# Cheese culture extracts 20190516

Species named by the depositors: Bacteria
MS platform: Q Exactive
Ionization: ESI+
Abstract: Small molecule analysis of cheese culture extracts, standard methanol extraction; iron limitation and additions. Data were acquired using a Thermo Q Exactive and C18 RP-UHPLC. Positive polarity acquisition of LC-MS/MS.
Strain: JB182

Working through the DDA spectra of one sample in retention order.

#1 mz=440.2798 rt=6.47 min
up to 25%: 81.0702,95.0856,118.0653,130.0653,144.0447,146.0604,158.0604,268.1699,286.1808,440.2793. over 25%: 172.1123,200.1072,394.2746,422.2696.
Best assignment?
Ion formula C27H38NO4+; adduct and structure open.
Annotated peaks: m/z 118.0653 C8H8N+ | m/z 130.0653 C9H8N+ | m/z 144.0447 C9H6NO+ | m/z 146.0604 C9H8NO+ | m/z 158.0604 C10H8NO+ | m/z 172.1123 C12H14N+ | m/z 200.1072 C13H14NO+ | m/z 268.1699 C18H22NO+ | m/z 286.1808 C18H24NO2+ | m/z 394.2746 C26H36NO2+ loss of CH2O2 | m/z 422.2696 C27H36NO3+ loss of H2O | m/z 440.2793 precursor

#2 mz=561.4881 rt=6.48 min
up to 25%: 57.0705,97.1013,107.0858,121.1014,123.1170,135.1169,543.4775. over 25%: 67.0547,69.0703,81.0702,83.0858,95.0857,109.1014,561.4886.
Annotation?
Ion formula C36H65O4+; adduct and structure open.
Annotated peaks: m/z 57.0705 C4H9+ | m/z 67.0547 C5H7+ | m/z 69.0703 C5H9+ | m/z 81.0702 C6H9+ | m/z 83.0858 C6H11+ | m/z 95.0857 C7H11+ | m/z 97.1013 C7H13+ | m/z 107.0858 C8H11+ | m/z 109.1014 C8H13+ | m/z 121.1014 C9H13+ | m/z 123.1170 C9H15+ | m/z 135.1169 C10H15+ | m/z 543.4775 C36H63O3+ loss of H2O | m/z 561.4886 precursor

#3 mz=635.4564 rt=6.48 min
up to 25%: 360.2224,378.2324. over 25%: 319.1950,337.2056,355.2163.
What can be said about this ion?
No confident match or formula.

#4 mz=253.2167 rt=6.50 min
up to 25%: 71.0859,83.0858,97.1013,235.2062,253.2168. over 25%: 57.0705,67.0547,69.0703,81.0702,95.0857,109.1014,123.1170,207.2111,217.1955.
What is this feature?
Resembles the [M+H-2H2O]+ spectrum of 8-hydroxy-8-(3-octyloxiran-2-yl)octanoic acid (CCCCCCCCC1OC1C(O)CCCCCCC(=O)O, m/z 279.2319); the precursor differs by -C2H2. Ion formula C16H29O2+. The formula is firmer than the structure.
Annotated peaks: m/z 57.0705 C4H9+ | m/z 67.0547 C5H7+ | m/z 69.0703 C5H9+ | m/z 71.0859 C5H11+ | m/z 81.0702 C6H9+ | m/z 83.0858 C6H11+ | m/z 95.0857 C7H11+ | m/z 97.1013 C7H13+ | m/z 109.1014 C8H13+ | m/z 123.1170 C9H15+ | m/z 207.2111 C15H27+ loss of CH2O2 | m/z 217.1955 C16H25+ loss of 2 H2O | m/z 235.2062 C16H27O+ loss of H2O | m/z 253.2168 precursor

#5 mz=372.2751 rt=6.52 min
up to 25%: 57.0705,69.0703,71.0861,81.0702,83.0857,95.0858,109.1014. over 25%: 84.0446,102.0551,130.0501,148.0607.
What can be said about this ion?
Likely formula C20H37NO5 ([M+H]+, ion C20H38NO5+).
Ranked candidates for C20H37NO5 [M+H]+: 0.10 2-(pentadecanoylamino)pentanedioic acid, CCCCCCCCCCCCCCC(=O)NC(CCC(=O)O)C(=O)O (in silico) | 0.90 something else
Annotated peaks: m/z 57.0705 C4H9+ | m/z 69.0703 C5H9+ | m/z 81.0702 C6H9+ | m/z 84.0446 C4H6NO+ | m/z 95.0858 C7H11+ | m/z 102.0551 C4H8NO2+ | m/z 109.1014 C8H13+ | m/z 130.0501 C5H8NO3+ | m/z 148.0607 C5H10NO4+

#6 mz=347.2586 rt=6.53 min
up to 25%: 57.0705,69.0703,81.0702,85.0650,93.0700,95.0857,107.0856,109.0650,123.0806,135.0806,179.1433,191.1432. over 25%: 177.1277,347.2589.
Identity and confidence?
Ion formula C22H35O3+; adduct and structure open.
Ranked candidates for C22H34O3 [M+H]+: 0.10 CCCC=Cc1oc(C=CCCCCCCCCC(=O)O)c(C)c1C (in silico) | 0.90 something else
Annotated peaks: m/z 57.0705 C4H9+ | m/z 69.0703 C5H9+ | m/z 81.0702 C6H9+ | m/z 85.0650 C5H9O+ | m/z 93.0700 C7H9+ | m/z 95.0857 C7H11+ | m/z 107.0856 C8H11+ | m/z 109.0650 C7H9O+ | m/z 123.0806 C8H11O+ | m/z 135.0806 C9H11O+ | m/z 177.1277 C12H17O+ | m/z 179.1433 C12H19O+ | m/z 191.1432 C13H19O+ | m/z 347.2589 precursor

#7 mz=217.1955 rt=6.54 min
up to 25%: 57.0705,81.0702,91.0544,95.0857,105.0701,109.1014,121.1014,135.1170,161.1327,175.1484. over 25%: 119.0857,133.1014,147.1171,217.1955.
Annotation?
Ion formula C16H25+; adduct and structure open. May be an in-source fragment of 4.
Annotated peaks: m/z 57.0705 C4H9+ | m/z 81.0702 C6H9+ | m/z 91.0544 C7H7+ | m/z 95.0857 C7H11+ | m/z 105.0701 C8H9+ | m/z 109.1014 C8H13+ | m/z 119.0857 C9H11+ loss of C7H14 | m/z 121.1014 C9H13+ loss of C7H12 | m/z 133.1014 C10H13+ loss of C6H12 | m/z 135.1170 C10H15+ loss of C6H10 | m/z 147.1171 C11H15+ loss of C5H10 | m/z 161.1327 C12H17+ loss of C4H8 | m/z 175.1484 C13H19+ loss of C3H6 | m/z 217.1955 precursor

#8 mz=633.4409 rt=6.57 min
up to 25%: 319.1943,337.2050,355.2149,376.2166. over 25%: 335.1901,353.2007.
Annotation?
Unknown.
